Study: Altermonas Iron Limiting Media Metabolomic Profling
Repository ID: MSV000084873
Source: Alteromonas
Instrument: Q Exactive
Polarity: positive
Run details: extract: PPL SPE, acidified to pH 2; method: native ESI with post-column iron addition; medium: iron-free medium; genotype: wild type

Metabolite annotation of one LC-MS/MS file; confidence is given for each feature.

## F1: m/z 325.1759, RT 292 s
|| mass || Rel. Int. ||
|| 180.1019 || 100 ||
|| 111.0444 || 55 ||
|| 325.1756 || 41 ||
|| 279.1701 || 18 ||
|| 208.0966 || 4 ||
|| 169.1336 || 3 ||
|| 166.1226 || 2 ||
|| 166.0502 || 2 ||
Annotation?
Composition C16H25N2O5+; not identified further. Likely class: Carboxylic acids and derivatives. (p = 0.99).
Assigned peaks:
111.0444 = C6H7O2+
180.1019 = C10H14NO2+
279.1701 = C15H23N2O3+ (CH2O2 lost)
325.1756 = precursor

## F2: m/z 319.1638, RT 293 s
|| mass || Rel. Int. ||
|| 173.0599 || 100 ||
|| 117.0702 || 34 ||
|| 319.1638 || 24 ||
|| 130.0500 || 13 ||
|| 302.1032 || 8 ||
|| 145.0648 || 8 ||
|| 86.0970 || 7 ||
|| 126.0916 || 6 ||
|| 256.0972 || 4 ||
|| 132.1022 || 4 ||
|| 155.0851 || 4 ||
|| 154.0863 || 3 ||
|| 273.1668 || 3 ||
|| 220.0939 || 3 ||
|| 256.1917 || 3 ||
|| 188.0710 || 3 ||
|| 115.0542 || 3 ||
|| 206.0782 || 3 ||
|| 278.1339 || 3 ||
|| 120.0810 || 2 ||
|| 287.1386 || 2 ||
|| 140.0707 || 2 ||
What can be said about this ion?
Composition C15H24N2NaO4+; not identified further. This ion alone may not settle the call. (p = 0.95).
Assigned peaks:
86.0970 = C5H12N+
117.0702 = C9H9+
126.0916 = C7H12NO+
130.0500 = C5H8NO3+
145.0648 = C10H9O+
173.0599 = C11H9O2+
319.1638 = precursor

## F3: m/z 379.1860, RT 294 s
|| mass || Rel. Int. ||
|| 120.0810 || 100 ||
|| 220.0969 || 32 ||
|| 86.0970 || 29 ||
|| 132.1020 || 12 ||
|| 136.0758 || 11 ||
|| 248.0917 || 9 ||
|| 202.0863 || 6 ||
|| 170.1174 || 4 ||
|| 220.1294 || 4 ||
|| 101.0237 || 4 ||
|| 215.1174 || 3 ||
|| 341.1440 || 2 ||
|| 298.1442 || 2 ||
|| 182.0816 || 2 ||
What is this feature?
C19H27N2O6+; most likely C19H26N2O6 as [M+H]+. No structure assigned. (p = 0.93).
Assigned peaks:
86.0970 = C5H12N+
120.0810 = C8H10N+
132.1020 = C6H14NO2+
136.0758 = C8H10NO+
170.1174 = C9H16NO2+
202.0863 = C12H12NO2+
220.0969 = C12H14NO3+
248.0917 = C13H14NO4+

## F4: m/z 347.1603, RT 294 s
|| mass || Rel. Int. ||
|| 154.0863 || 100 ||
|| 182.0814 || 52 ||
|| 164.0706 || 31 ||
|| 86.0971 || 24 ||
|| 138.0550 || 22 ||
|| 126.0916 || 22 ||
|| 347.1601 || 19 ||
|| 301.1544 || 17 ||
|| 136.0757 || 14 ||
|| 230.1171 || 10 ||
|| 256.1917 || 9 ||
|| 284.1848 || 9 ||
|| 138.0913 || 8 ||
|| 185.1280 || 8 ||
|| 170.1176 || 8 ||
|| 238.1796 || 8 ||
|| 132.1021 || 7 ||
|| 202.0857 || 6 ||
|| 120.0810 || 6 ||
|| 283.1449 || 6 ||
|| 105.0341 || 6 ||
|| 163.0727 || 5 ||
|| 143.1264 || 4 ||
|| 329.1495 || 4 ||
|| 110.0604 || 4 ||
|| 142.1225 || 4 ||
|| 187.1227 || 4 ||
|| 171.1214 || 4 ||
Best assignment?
C18H23N2O5+; most likely C18H22N2O5 as [M+H]+. No structure assigned. (p = 0.84).
Assigned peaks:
86.0971 = C5H12N+
105.0341 = C7H5O+
110.0604 = C6H8NO+
120.0810 = C8H10N+
126.0916 = C7H12NO+
132.1021 = C6H14NO2+
136.0757 = C8H10NO+
138.0550 = C7H8NO2+
138.0913 = C8H12NO+
142.1225 = C8H16NO+
154.0863 = C8H12NO2+
164.0706 = C9H10NO2+
170.1176 = C9H16NO2+
182.0814 = C9H12NO3+
185.1280 = C9H17N2O2+
202.0857 = C12H12NO2+
230.1171 = C14H16NO2+
283.1449 = C17H19N2O2+ (CH2O2 + H2O lost)
301.1544 = C17H21N2O3+ (CH2O2 lost)
329.1495 = C18H21N2O4+ (H2O lost)
347.1601 = precursor

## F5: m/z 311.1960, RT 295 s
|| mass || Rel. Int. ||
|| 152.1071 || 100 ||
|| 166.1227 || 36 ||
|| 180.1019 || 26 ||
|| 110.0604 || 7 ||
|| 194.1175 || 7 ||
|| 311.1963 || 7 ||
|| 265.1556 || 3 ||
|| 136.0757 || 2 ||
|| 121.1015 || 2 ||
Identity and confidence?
C16H27N2O4+; most likely C16H26N2O4 as [M+H]+. No structure assigned. (p = 0.81).
Assigned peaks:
110.0604 = C6H8NO+
152.1071 = C9H14NO+
166.1227 = C10H16NO+
180.1019 = C10H14NO2+
194.1175 = C11H16NO2+
311.1963 = precursor

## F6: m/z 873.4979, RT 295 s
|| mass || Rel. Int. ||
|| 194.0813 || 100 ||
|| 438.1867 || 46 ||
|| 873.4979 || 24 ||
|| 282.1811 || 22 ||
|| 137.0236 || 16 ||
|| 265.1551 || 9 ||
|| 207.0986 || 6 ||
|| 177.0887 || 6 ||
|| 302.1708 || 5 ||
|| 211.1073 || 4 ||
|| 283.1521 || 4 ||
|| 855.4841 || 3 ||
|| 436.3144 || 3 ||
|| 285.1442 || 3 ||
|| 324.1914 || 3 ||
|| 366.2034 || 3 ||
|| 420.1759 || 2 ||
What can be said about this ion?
Unknown.

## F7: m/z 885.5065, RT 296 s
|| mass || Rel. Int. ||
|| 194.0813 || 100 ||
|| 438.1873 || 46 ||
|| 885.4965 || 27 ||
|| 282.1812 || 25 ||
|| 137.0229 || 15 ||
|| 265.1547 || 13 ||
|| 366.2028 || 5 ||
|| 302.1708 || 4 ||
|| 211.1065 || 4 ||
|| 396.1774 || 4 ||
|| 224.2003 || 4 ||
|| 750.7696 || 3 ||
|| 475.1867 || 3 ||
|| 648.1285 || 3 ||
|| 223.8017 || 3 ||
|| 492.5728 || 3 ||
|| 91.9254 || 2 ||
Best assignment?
Unassigned.

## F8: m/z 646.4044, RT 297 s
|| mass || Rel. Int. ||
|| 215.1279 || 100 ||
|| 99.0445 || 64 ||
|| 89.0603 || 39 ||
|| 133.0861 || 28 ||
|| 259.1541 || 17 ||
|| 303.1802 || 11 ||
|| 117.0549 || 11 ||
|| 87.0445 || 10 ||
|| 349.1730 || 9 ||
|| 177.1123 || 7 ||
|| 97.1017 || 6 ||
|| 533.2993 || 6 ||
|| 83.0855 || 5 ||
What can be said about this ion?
C29H60NO14+; most likely C29H56O14 as [M+NH4]+. No structure assigned. (p = 0.95).
Candidates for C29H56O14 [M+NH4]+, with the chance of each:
O=C(O)CCCCCCCC(=O)OCCOCCOCCOCCOCCOCCOCCOCCOCCOCCO (in silico): 0.16
something else: 0.84
Assigned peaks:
83.0855 = C6H11+
87.0445 = C4H7O2+
89.0603 = C4H9O2+
97.1017 = C7H13+
99.0445 = C5H7O2+
117.0549 = C5H9O3+
133.0861 = C6H13O3+
177.1123 = C8H17O4+
215.1279 = C11H19O4+
259.1541 = C13H23O5+
303.1802 = C15H27O6+

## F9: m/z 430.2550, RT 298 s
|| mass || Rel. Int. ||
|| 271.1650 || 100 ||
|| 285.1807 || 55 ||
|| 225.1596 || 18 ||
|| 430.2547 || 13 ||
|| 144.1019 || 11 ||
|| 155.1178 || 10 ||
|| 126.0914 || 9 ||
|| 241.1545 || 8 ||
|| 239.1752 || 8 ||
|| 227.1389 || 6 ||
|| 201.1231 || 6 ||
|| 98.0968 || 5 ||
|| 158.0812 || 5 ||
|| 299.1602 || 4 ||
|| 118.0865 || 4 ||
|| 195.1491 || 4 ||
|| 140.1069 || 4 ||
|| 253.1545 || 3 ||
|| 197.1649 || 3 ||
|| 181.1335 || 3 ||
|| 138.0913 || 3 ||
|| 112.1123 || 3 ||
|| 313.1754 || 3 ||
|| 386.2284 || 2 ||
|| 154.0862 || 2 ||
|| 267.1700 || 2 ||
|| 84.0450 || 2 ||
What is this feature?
C20H36N3O7+; most likely C20H35N3O7 as [M+H]+. No structure assigned. (p = 0.98).
Assigned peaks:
98.0968 = C6H12N+
118.0865 = C5H12NO2+
126.0914 = C7H12NO+
140.1069 = C8H14NO+
144.1019 = C7H14NO2+
155.1178 = C8H15N2O+
158.0812 = C7H12NO3+
195.1491 = C11H19N2O+
201.1231 = C9H17N2O3+
225.1596 = C12H21N2O2+
227.1389 = C11H19N2O3+
239.1752 = C13H23N2O2+
241.1545 = C12H21N2O3+
271.1650 = C13H23N2O4+
285.1807 = C14H25N2O4+
299.1602 = C14H23N2O5+
430.2547 = precursor

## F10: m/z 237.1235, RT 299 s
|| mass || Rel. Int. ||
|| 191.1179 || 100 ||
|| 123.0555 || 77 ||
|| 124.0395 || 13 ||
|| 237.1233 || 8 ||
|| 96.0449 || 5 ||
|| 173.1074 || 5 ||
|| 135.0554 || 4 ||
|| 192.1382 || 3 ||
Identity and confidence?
Composition C12H17N2O3+; not identified further. Likely class: Carboxylic acids and derivatives. (p = 1.00).
Assigned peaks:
96.0449 = C5H6NO+
123.0555 = C6H7N2O+
124.0395 = C6H6NO2+
173.1074 = C11H13N2+ (CH2O2 + H2O lost)
191.1179 = C11H15N2O+ (CH2O2 lost)
237.1233 = precursor

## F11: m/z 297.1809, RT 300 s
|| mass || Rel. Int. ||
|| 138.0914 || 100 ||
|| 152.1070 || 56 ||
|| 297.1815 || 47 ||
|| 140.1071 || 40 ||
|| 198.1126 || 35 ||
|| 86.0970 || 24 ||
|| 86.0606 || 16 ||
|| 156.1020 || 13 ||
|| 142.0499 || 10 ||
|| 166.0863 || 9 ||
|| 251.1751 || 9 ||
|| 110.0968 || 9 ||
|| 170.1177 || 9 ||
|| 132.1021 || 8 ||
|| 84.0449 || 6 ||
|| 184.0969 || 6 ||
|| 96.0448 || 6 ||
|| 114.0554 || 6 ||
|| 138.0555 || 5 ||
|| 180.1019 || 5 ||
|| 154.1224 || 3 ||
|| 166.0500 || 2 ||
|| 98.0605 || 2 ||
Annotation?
Composition C15H25N2O4+; not identified further. (p = 0.99).
Assigned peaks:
84.0449 = C4H6NO+
86.0606 = C4H8NO+
86.0970 = C5H12N+
96.0448 = C5H6NO+
110.0968 = C7H12N+
114.0554 = C5H8NO2+
132.1021 = C6H14NO2+
138.0555 = C7H8NO2+
138.0914 = C8H12NO+
140.1071 = C8H14NO+
142.0499 = C6H8NO3+
152.1070 = C9H14NO+
156.1020 = C8H14NO2+
166.0863 = C9H12NO2+
170.1177 = C9H16NO2+
180.1019 = C10H14NO2+
184.0969 = C9H14NO3+
198.1126 = C10H16NO3+ (C5H9NO lost)
251.1751 = C14H23N2O2+ (CH2O2 lost)
297.1815 = precursor

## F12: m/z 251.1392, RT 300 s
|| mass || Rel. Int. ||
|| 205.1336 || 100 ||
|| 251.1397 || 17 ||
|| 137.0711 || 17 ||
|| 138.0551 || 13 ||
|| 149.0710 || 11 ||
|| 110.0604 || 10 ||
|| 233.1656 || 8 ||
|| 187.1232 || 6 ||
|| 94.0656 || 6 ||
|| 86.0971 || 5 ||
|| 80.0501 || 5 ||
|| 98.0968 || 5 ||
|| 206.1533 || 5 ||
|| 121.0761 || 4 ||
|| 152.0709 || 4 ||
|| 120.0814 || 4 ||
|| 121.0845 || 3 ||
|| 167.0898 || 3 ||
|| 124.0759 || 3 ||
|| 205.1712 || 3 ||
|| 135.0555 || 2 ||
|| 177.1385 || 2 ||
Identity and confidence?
Ion formula probably C13H19N2O3+. (p = 0.73).
Assigned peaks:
80.0501 = C5H6N+
86.0971 = C5H12N+
94.0656 = C6H8N+
98.0968 = C6H12N+
110.0604 = C6H8NO+
121.0761 = C7H9N2+
137.0711 = C7H9N2O+
138.0551 = C7H8NO2+
149.0710 = C8H9N2O+
187.1232 = C12H15N2+ (CH2O2 + H2O lost)
205.1336 = C12H17N2O+ (CH2O2 lost)
251.1397 = precursor

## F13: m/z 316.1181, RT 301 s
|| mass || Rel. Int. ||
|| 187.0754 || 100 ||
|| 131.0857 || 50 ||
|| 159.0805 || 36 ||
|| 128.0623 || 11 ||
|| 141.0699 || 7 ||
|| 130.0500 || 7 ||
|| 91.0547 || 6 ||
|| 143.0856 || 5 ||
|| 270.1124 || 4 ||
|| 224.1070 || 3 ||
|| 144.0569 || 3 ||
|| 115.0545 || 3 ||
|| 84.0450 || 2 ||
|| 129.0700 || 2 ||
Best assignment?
Composition C17H18NO5+; not identified further. Likely class: Carboxylic acids and derivatives. (p = 0.99).
Assigned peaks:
91.0547 = C7H7+
128.0623 = C10H8+•
130.0500 = C5H8NO3+
131.0857 = C10H11+
141.0699 = C11H9+
143.0856 = C11H11+
159.0805 = C11H11O+
187.0754 = C12H11O2+
270.1124 = C16H16NO3+ (CH2O2 lost)

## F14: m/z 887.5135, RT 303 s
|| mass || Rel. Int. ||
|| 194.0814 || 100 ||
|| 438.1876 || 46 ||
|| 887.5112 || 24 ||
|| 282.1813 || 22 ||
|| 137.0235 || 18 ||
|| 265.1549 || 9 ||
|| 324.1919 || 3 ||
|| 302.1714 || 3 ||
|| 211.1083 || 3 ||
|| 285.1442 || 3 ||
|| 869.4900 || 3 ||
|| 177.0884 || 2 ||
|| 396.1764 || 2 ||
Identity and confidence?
No annotation.

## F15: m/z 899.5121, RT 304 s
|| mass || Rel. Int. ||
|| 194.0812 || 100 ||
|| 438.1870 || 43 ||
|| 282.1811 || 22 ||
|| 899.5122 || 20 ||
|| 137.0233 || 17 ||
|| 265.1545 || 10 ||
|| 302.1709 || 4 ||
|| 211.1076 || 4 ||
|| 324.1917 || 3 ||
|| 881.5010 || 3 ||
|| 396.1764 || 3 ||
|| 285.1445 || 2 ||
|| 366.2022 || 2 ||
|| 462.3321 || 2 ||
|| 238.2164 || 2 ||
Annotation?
Not annotated.

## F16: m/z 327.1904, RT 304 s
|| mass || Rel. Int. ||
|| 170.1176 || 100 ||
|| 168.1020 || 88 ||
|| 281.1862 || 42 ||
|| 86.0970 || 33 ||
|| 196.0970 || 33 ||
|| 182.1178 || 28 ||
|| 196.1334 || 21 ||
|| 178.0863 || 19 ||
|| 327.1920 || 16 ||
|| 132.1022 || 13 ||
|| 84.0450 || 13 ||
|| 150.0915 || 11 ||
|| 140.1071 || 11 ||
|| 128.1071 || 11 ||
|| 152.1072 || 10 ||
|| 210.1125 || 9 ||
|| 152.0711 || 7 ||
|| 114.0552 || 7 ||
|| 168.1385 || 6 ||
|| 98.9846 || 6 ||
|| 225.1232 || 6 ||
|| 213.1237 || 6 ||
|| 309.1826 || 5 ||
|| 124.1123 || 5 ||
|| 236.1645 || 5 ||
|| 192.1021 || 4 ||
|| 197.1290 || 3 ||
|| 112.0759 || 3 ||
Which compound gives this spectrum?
C16H27N2O5+; most likely C16H26N2O5 as [M+H]+. No structure assigned. Likely class: Carboxylic acids and derivatives. (p = 0.90).
Assigned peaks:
84.0450 = C4H6NO+
86.0970 = C5H12N+
114.0552 = C5H8NO2+
124.1123 = C8H14N+
128.1071 = C7H14NO+
132.1022 = C6H14NO2+
140.1071 = C8H14NO+
150.0915 = C9H12NO+
152.0711 = C8H10NO2+
152.1072 = C9H14NO+
168.1020 = C9H14NO2+
168.1385 = C10H18NO+
170.1176 = C9H16NO2+
178.0863 = C10H12NO2+
182.1178 = C10H16NO2+
192.1021 = C11H14NO2+
196.0970 = C10H14NO3+
196.1334 = C11H18NO2+
210.1125 = C11H16NO3+
213.1237 = C10H17N2O3+
225.1232 = C11H17N2O3+
236.1645 = C14H22NO2+ (C2H5NO3 lost)
281.1862 = C15H25N2O3+ (CH2O2 lost)
309.1826 = C16H25N2O4+ (H2O lost)
327.1920 = precursor

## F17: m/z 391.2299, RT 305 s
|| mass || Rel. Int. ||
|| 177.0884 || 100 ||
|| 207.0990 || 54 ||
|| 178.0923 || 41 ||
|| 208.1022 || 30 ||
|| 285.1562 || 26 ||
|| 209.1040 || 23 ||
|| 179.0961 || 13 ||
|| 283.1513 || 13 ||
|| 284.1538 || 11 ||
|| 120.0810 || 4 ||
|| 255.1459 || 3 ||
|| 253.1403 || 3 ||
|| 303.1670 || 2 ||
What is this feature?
Not annotated.

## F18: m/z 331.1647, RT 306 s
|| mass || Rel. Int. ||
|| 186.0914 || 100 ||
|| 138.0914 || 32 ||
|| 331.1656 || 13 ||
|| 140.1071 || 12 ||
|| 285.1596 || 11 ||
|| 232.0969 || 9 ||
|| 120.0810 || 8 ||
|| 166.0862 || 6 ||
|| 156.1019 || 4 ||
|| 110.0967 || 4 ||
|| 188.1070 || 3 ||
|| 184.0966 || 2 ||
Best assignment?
Composition C18H23N2O4+; not identified further. (p = 1.00).
Assigned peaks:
120.0810 = C8H10N+
138.0914 = C8H12NO+
140.1071 = C8H14NO+
156.1019 = C8H14NO2+
166.0862 = C9H12NO2+
186.0914 = C12H12NO+
232.0969 = C13H14NO3+ (C5H9NO lost)
285.1596 = C17H21N2O2+ (CH2O2 lost)
331.1656 = precursor

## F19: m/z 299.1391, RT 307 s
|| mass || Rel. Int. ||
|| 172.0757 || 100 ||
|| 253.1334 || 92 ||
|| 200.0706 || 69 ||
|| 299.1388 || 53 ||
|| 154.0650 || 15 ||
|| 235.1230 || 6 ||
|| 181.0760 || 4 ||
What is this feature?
C17H19N2O3+; most likely C17H18N2O3 as [M+H]+. No structure assigned. (p = 1.00).
Candidates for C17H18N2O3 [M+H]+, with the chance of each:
CC(C)C(NC(=O)c1cccc(-c2ccccc2)n1)C(=O)O (in silico): 0.13
something else: 0.87
Assigned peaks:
154.0650 = C11H8N+
172.0757 = C11H10NO+
200.0706 = C12H10NO2+ (C5H9NO lost)
235.1230 = C16H15N2+ (CH2O2 + H2O lost)
253.1334 = C16H17N2O+ (CH2O2 lost)
299.1388 = precursor

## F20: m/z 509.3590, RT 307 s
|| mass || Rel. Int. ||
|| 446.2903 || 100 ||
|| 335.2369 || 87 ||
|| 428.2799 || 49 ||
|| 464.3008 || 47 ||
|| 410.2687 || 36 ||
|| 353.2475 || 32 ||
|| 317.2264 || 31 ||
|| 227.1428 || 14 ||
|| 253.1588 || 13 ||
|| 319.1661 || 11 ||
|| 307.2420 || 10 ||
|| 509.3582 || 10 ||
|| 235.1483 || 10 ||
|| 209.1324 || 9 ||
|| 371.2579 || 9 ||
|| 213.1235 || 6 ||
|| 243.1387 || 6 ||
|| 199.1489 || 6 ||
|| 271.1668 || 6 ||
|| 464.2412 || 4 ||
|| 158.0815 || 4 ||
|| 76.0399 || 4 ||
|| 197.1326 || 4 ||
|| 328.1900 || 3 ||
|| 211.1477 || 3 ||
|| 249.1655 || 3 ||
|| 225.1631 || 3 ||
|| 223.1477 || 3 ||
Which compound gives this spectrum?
C28H49N2O6+; most likely C28H45NO6 as [M+NH4]+. No structure assigned. (p = 0.91).
Candidates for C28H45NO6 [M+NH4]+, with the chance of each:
CC(CCC(=O)NCCCC(=O)O)C1CCC2C3C(O)CC4CC(O)CCC4(C)C3CC(=O)C12C (in silico): 0.19
something else: 0.81
Assigned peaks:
158.0815 = C7H12NO3+
199.1489 = C15H19+
209.1324 = C16H17+
213.1235 = C10H17N2O3+
227.1428 = C16H19O+
235.1483 = C18H19+
243.1387 = C16H19O2+
253.1588 = C18H21O+
271.1668 = C13H23N2O4+
410.2687 = C26H36NO3+ (C2H13NO3 lost)
428.2799 = C26H38NO4+ (C2H11NO2 lost)
446.2903 = C26H40NO5+ (C2H9NO lost)
464.3008 = C26H42NO6+ (C2H7N lost)
509.3582 = precursor

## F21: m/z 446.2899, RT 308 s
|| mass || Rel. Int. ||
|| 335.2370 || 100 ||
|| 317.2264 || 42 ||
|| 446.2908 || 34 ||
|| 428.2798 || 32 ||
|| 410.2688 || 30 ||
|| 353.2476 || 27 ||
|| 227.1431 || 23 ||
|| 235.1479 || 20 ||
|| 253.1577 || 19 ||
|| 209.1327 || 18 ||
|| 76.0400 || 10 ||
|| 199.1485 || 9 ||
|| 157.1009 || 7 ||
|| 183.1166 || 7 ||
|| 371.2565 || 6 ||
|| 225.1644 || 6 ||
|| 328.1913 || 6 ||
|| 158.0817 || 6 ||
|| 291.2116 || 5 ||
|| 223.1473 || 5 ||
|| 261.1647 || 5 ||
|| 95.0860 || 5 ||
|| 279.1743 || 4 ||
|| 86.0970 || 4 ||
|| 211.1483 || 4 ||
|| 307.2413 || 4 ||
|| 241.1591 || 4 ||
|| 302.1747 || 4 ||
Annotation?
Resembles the [M+H-H2O]+ spectrum of glycocholic acid (CC(CCC(=O)NCC(=O)O)C1CCC2C3C(O)CC4CC(O)CCC4(C)C3CC(O)C12C, m/z 448.3057); the precursor differs by -H2. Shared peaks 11, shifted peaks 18. Ion formula C26H40NO5+. The scaffold is a hypothesis. Possibly an in-source product of F20.
Assigned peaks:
76.0400 = C2H6NO2+
95.0860 = C7H11+
157.1009 = C12H13+
158.0817 = C7H12NO3+
183.1166 = C14H15+
199.1485 = C15H19+
209.1327 = C16H17+
211.1483 = C16H19+
223.1473 = C17H19+
225.1644 = C17H21+
227.1431 = C16H19O+
235.1479 = C18H19+
253.1577 = C18H21O+
307.2413 = C23H31+
317.2264 = C24H29+
335.2370 = C24H31O+
353.2476 = C24H33O2+ (C2H7NO3 lost)
410.2688 = C26H36NO3+ (2 H2O lost)
428.2798 = C26H38NO4+ (H2O lost)
446.2908 = precursor

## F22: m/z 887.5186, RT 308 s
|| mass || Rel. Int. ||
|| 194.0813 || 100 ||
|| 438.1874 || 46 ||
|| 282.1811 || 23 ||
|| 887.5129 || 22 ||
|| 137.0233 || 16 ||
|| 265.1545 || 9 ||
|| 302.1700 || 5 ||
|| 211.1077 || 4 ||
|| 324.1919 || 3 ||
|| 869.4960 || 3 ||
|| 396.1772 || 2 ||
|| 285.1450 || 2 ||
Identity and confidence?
Unassigned.
